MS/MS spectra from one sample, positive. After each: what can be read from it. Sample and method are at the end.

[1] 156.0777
  110.0725:100 (C5H8N3+ histidine immonium)
  93.0457:48 (C5H5N2+ (CH5NO2 lost))
  83.0621:31 (C4H7N2+ (piece *Cc1cnc[nH]1))
  82.0543:19
  111.0561:10 (C5H7N2O+ (CH3NO lost))
  114.0665:6
  95.0619:6 (C5H7N2+ (CH3NO2 lost))
  81.0498:5
-> histidine, C6H9N3O2, [M+H]+, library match (level 2). SMILES NC(Cc1cnc[nH]1)C(=O)O. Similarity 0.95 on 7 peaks. tR 14 s.

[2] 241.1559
  241.1558:100 (precursor)
  196.0983:13 (C10H14NO3+ (C2H7N lost))
  128.1079:6 (C7H14NO+ (C5H7NO2 lost))
  84.0820:6 (C5H10N+ (C7H11NO3 lost))
  168.1031:3 (C9H14NO2+ (C3H7NO lost))
  136.0773:2 (C8H10NO+ (C4H11NO2 lost))
  144.1028:2 (C7H14NO2+ (C5H7NO lost))
  98.0979:1 (C6H12N+ (C6H9NO3 lost))
  123.0443:1 (C7H7O2+ (C5H14N2O lost))
  197.1012:1
  114.0561:1 (C5H8NO2+ (C7H13NO lost))
  126.0569:1 (C6H8NO2+ (C6H13NO lost))
  100.1122:1 (C6H14N+ (C6H7NO3 lost))
  70.0665:1 (C4H8N+ (C8H13NO3 lost))
  194.1375:1
  119.0488:1 (C8H7O+ (C4H14N2O2 lost))
  129.1124:1
  165.0555:1
  116.0705:1 (C5H10NO2+ (C7H11NO lost))
-> Ion formula C12H21N2O3+; adduct and structure open. tR 21 s.

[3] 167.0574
  149.0468:100 (C6H5N4O+ (H2O lost))
  124.0515:37 (C5H6N3O+ (HNCO lost))
  135.0308:35 (C5H3N4O+ (CH4O lost))
  167.0578:24 (precursor)
  110.0355:17 (C4H4N3O+ (C2H3NO lost))
  85.0600:17
  153.0413:15 (C5H5N4O2+ (CH2 lost))
  121.0523:9 (C5H5N4+ (CH2O2 lost))
  150.0309:9 (C6H4N3O2+ (NH3 lost))
  150.0477:6
  109.0513:5 (C4H5N4+ (C2H2O2 lost))
  67.0179:5 (C4H3O+ (C2H4N4O lost))
  125.0547:4
-> Likely formula C6H6N4O2 ([M+H]+, ion C6H7N4O2+). tR 26 s.
Candidates for C6H6N4O2 [M+H]+, with the chance of each: 2-methoxy-1,7-dihydropurin-6-one, COc1nc2nc[nH]c2c(=O)[nH]1, p=0.21; 3-Methylxanthine, Cn1c(=O)[nH]c(=O)c2[nH]cnc21, p=0.05; something else, p=0.74

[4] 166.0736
  149.0465:100 (C6H5N4O+ (NH3 lost))
  124.0510:66 (C5H6N3O+ (CH2N2 lost))
  166.0733:35 (precursor)
  135.0315:30 (C5H3N4O+ (CH5N lost))
  150.0459:24
  85.0602:23
  123.0678:15 (C5H7N4+ (HNCO lost))
  110.0356:14 (C4H4N3O+ (C2H4N2 lost))
  121.0514:14 (C5H5N4+ (CH3NO lost))
  94.0414:12 (C4H4N3+ (C2H4N2O lost))
  96.0561:12 (C4H6N3+ (C2H2N2O lost))
  120.0466:11
  148.0638:11 (C6H6N5+ (H2O lost))
  105.0446:9
  153.0412:9
  148.0395:8
  147.0561:7
  109.0518:6 (C4H5N4+ (C2H3NO lost))
  108.0439:5
  91.0552:5
  134.0473:4 (C5H4N5+ (CH4O lost))
  92.0494:4
-> Likely formula C6H7N5O ([M+H]+, ion C6H8N5O+). tR 27 s.
Candidates for C6H7N5O [M+H]+, with the chance of each: 1-Methylguanine, Cn1c(N)nc2nc[nH]c2c1=O, p=0.30; something else, p=0.70

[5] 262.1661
  85.0296:100 (C4H5O2+ (C8H19NO3 lost))
  262.1652:15 (precursor)
  218.1295:12
  144.1031:11 (C7H14NO2+ (C5H10O3 lost))
  145.0515:10 (C6H9O4+ (C6H15NO lost))
  200.1232:8
  112.0762:6 (C6H10NO+ (C6H14O4 lost))
  146.0706:4
  202.1193:4
-> Level 3: CAR 5:0;O | C12H23NO5 | [M+H]+. tR 27 s.

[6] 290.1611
  85.0299:100 (C4H5O2+)
  111.0460:73 (C6H7O2+ (C7H17NO4 lost))
  290.1608:47 (precursor)
  213.0769:33 (C10H13O5+ (C3H11NO lost))
  101.0604:28 (C5H9O2+ (C8H15NO4 lost))
  144.1029:23 (C7H14NO2+ (C6H10O4 lost))
  129.0552:20 (C6H9O3+ (C7H15NO3 lost))
  83.0510:18 (C5H7O+)
  231.0894:17 (C10H15O6+ (C3H9N lost))
  185.0806:8
  130.0564:8
  288.1216:6
  214.0783:5
  129.0783:5
  86.0315:5
  229.1139:5
  178.0332:4
  184.0455:4
-> Fragments are those of a acylcarnitine. Mass fits CAR 6:1;O2, C13H23NO6, as [M+H]+. The places of the oxygens and of any double bond are not determined. tR 37 s.

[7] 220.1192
  124.0768:100 (C7H10NO+ (C2H8O4 lost))
  98.0245:62 (C4H4NO2+ (C5H14O3 lost))
  142.0868:42 (C7H12NO2+ (C2H6O3 lost))
  90.0560:38 (C3H8NO2+ (C6H10O3 lost))
  95.0504:33 (C6H7O+ (C3H11NO4 lost))
  202.1089:30 (C9H16NO4+ (H2O lost))
  184.0985:26 (C9H14NO3+ (2 H2O lost))
  70.0296:20 (C3H4NO+ (C6H14O4 lost))
  96.0812:20 (C6H10N+ (C3H8O5 lost))
  85.0661:16 (C5H9O+ (C4H9NO4 lost))
  113.0608:15 (C6H9O2+ (C3H9NO3 lost))
  72.0447:8 (C3H6NO+ (C6H12O4 lost))
  67.0551:8 (C5H7+ (C4H11NO5 lost))
  116.0351:7 (C4H6NO3+ (C5H12O2 lost))
  156.1031:6 (C8H14NO2+ (CH2O2 + H2O lost))
  112.0767:6 (C6H10NO+ (C3H8O4 lost))
  220.1183:6 (precursor)
  125.0797:5
  203.1091:5
  103.0755:4 (C5H11O2+ (C4H7NO3 lost))
  166.0872:4
-> [M+H]+ of C9H17NO5. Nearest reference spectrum pantothenic acid, CC(C)(CO)C(O)C(=O)NCCC(=O)O; the fit is partial, so an isomer is as likely. tR 39 s.

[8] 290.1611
  85.0297:100 (C4H5O2+)
  101.0606:46 (C5H9O2+ (C8H15NO4 lost))
  129.0557:45 (C6H9O3+ (C7H15NO3 lost))
  213.0772:35 (C10H13O5+ (C3H11NO lost))
  290.1613:34 (precursor)
  144.1030:20 (C7H14NO2+ (C6H10O4 lost))
  231.0882:10 (C10H15O6+ (C3H9N lost))
  83.0505:8 (C5H7O+)
  86.0339:7
  102.0638:5
  214.0815:4
-> acylcarnitine; CAR 6:1;O2; C13H23NO6; [M+H]+. tR 43 s.

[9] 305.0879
  129.0555:100 (C6H9O3+ (C6H8O6 lost))
  141.0192:26 (C6H5O4+ (C6H12O5 lost))
  101.0607:12 (C5H9O2+)
  95.0139:10 (C5H3O2+)
  113.0238:6 (C5H5O3+ (C7H12O6 lost))
  130.0589:5
  85.0297:5 (C4H5O2+)
  111.0455:4 (C6H7O2+ (C6H10O7 lost))
-> Likely formula C12H16O9 ([M+H]+, ion C12H17O9+). Class: Organooxygen compounds. tR 46 s.
Candidates for C12H16O9 [M+H]+, with the chance of each: CC1=C(OC2OC(C(=O)O)C(O)C(O)C2O)C(=O)C(C)O1 (in silico), p=0.16; something else, p=0.84

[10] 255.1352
  148.1130:100 (C10H14N+ (C2H5NO4 lost))
  175.1240:24 (C11H15N2+ (CH4O4 lost))
  133.0887:11
  149.1161:11
  120.0816:11 (C8H10N+ (C4H9NO4 lost))
  158.0975:9 (C11H12N+ (CH7NO4 lost))
  84.0812:9 (C5H10N+ (C7H9NO4 lost))
  94.0657:7 (C6H8N+ (C6H11NO4 lost))
  146.0964:7 (C10H12N+ (C2H7NO4 lost))
  132.0826:5 (C9H10N+ (C3H9NO4 lost))
  176.1085:5 (C11H14NO+ (CH5NO3 lost))
  134.0961:5 (C9H12N+ (C3H7NO4 lost))
  82.0658:4 (C5H8N+ (C7H11NO4 lost))
  163.1239:4 (C10H15N2+ (C2H4O4 lost))
  122.0611:4 (C7H8NO+ (C5H11NO3 lost))
-> Likely formula C12H18N2O4 ([M+H]+, ion C12H19N2O4+). tR 51 s.
Candidates for C12H18N2O4 [M+H]+, with the chance of each: pyrraline, NC(CCCCn1c(C=O)ccc1CO)C(=O)O, p=0.30; something else, p=0.70

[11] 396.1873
  139.1128:100 (C9H15O+)
  167.1077:88 (C10H15O2+)
  121.1023:37 (C9H13+)
  185.1179:16 (C10H17O3+)
  141.0190:15 (C6H5O4+)
  81.0708:14 (C6H9+)
  168.1115:9
  113.0246:7 (C5H5O3+)
  93.0709:7 (C7H9+)
  140.1162:7
  159.0295:4 (C6H7O5+)
  165.0917:4 (C10H13O2+)
-> Likely formula C16H26O10 ([M+NH4]+, ion C16H30NO10+). tR 53 s.

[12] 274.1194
  110.0725:100 (C5H8N3+ (C9H8O3 lost))
  156.0776:36 (C6H10N3O2+ (C8H6O lost))
  91.0554:19 (C7H7+ (C7H9N3O3 lost))
  137.0598:15 (C8H9O2+ (C6H7N3O lost))
  231.1139:14 (C13H15N2O2+ (HNCO lost))
  185.1085:13 (C12H13N2+ (C2H3NO3 lost))
  168.0823:9 (C12H10N+ (C2H6N2O3 lost))
  93.0451:6 (C5H5N2+ (C9H11NO3 lost))
-> Likely formula C14H15N3O3 ([M+H]+, ion C14H16N3O3+). tR 54 s.
Candidates for C14H15N3O3 [M+H]+, with the chance of each: O=C(Cc1ccccc1)NC(Cc1cnc[nH]1)C(=O)O, p=0.49; something else, p=0.51

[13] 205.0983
  118.0660:100 (C8H8N+ (piece *c1c[nH]c2ccccc12))
  146.0611:97 (C9H8NO+ (C2H5NO lost))
  143.0737:42
  144.0813:40 (C10H10N+ (CH3NO2 lost))
  132.0818:26 (C9H10N+ (piece *Cc1c[nH]c2ccccc12))
  142.0659:22 (C10H8N+ (CH5NO2 lost))
  115.0551:18 (C9H7+ (C2H6N2O2 lost))
  170.0609:17 (C11H8NO+ (H2O + NH3 lost))
  130.0658:17 (C9H8N+ indolylmethyl (quinolinium))
  188.0712:15 (C11H10NO2+ (NH3 lost))
  159.0927:14 (C10H11N2+ tryptophan immonium)
  117.0600:12
  147.0639:8
  119.0686:8
  91.0553:7 (C7H7+ (C4H6N2O2 lost))
-> Neutral formula C11H12N2O2 ([M+H]+); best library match Tryptophan, SMILES NC(Cc1c[nH]c2ccccc12)C(=O)O. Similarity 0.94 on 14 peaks. tR 59 s.

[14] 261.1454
  84.0449:100 (C4H6NO+ (C7H15NO4 lost))
  86.0975:92 (C5H12N+ (C6H9NO5 lost))
  146.0608:48
  130.0511:43 (C5H8NO3+ (C6H13NO2 lost))
  188.0712:38
  198.1133:37 (C10H16NO3+ (CH5NO2 lost))
  170.1185:34 (C9H16NO2+ (C2H5NO3 lost))
  132.1028:29 (C6H14NO2+ (C5H7NO3 lost))
  118.0660:20
  159.0923:15
  170.0608:11
  152.1079:10 (C9H14NO+ (C2H7NO4 lost))
  144.0804:8
  154.0884:8
  142.0471:8
  87.1006:7
  132.0792:7
  69.0726:7
  181.0754:6
  84.0805:6
  197.1284:5 (C10H17N2O2+ (CH2O2 + H2O lost))
-> Formula C11H20N2O5, ion [M+H]+. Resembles gamma-Glutamylleucine (CC(C)CC(NC(=O)CCC(N)C(=O)O)C(=O)O) but not peak for peak; possibly an isomer. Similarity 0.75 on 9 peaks. tR 63 s.

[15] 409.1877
  188.0715:100 (C11H10NO2+)
  146.0611:28 (C9H8NO+)
  205.0981:13 (C11H13N2O2+)
  189.0746:12
  206.0459:8 (C10H8NO4+)
  159.0931:6 (C10H11N2+)
  144.0817:5 (C10H10N+)
-> Ion formula C22H25N4O4+; adduct and structure open. tR 64 s.
Candidates for C11H12N2O2 [2M+H]+, with the chance of each: Tryptophan, NC(Cc1c[nH]c2ccccc12)C(=O)O, p=0.30; something else, p=0.70

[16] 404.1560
  133.0658:100 (C9H9O+)
  193.0868:50 (C11H13O3+)
  134.0696:11
  175.0765:9 (C11H11O2+)
  141.0190:9 (C6H5O4+)
  194.0912:7
  107.0505:7 (C7H7O+)
  113.0242:5 (C5H5O3+)
  147.0802:4
-> Likely formula C17H22O10 ([M+NH4]+, ion C17H26NO10+). tR 77 s.
Candidates for C17H22O10 [M+NH4]+, with the chance of each: O=C(CCC(O)Cc1cccc(O)c1)OC1OC(C(=O)O)C(O)C(O)C1O, p=0.14; something else, p=0.86

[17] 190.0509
  162.0562:100 (C9H8NO2+ (CO lost))
  144.0456:78 (C9H6NO+ (CH2O2 lost))
  116.0498:34 (C8H6N+ (C2H2O3 lost))
  89.0399:12 (C7H5+ (C3H3NO3 lost))
  163.0596:9
  145.0489:8
-> Neutral formula C10H7NO3 ([M+H]+); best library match Kynurenic acid, SMILES C(=O)(O)c1cc(O)c2ccccc2n1. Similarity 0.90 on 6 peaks. tR 81 s.

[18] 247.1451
  146.0613:100 (C9H8NO+ (C5H11NO lost))
  144.0814:47 (C10H10N+ (C4H9NO2 lost))
  118.0658:26 (C8H8N+ (C6H11NO2 lost))
  188.0711:24 (C11H10NO2+ (C3H9N lost))
  143.0738:11
  170.0600:8 (C11H8NO+ (C3H11NO lost))
  147.0633:8
  145.0855:7
  142.0686:6
  115.0573:6
  160.0773:5 (C10H10NO+ (C4H9NO lost))
  171.0674:5
-> Ion formula C14H19N2O2+; adduct and structure open. Class: Carboxylic acids and derivatives. tR 94 s.

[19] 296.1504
  85.0294:100 (C4H5O2+)
  107.0496:40 (C7H7O+ (C8H15NO4 lost))
  296.1496:25 (precursor)
  144.1017:13 (C7H14NO2+ (C8H8O3 lost))
  237.0755:8
  135.0451:6 (C8H7O2+ (C7H15NO3 lost))
  129.0812:4
-> Ion formula C15H22NO5+; adduct and structure open. Class: Fatty Acyls. tR 94 s.
Candidates for C15H21NO5 [M+H]+, with the chance of each: 4-hydroxyphenylacetoylcarnitine, C[N+](C)(C)CC(CC(=O)[O-])OC(=O)Cc1ccc(O)cc1, p=0.28; C[N+](C)(C)CC(CC(=O)[O-])OC(=O)Cc1cccc(O)c1 (in silico), p=0.03; something else, p=0.69

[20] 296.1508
  85.0292:100 (C4H5O2+)
  107.0498:45 (C7H7O+ (C8H15NO4 lost))
  296.1489:15 (precursor)
  144.1039:10 (C7H14NO2+ (C8H8O3 lost))
  237.0738:9
  86.0331:5
-> Ion formula C15H22NO5+; adduct and structure open. tR 95 s.
Candidates for C15H21NO5 [M+H]+, with the chance of each: 4-hydroxyphenylacetoylcarnitine, C[N+](C)(C)CC(CC(=O)[O-])OC(=O)Cc1ccc(O)cc1, p=0.28; C[N+](C)(C)CC(CC(=O)[O-])OC(=O)Cc1cccc(O)c1 (in silico), p=0.03; something else, p=0.69

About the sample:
Organism or sample type: Homo sapiens
MS platform: maXis
Study design: Pregnant participants took a probiotic supplement intended to promote a vaginal microbiome associated with lower risk of spontaneous preterm birth. Vaginal swabs, rectal swabs and urine were collected before and after supplementation and profiled by untargeted LC-MS/MS.
Run details: clinical group: pregnant; treatment: after probiotic supplement; method: C18 RP-UHPLC, positive, Bruker maXis Impact; material: urine
Data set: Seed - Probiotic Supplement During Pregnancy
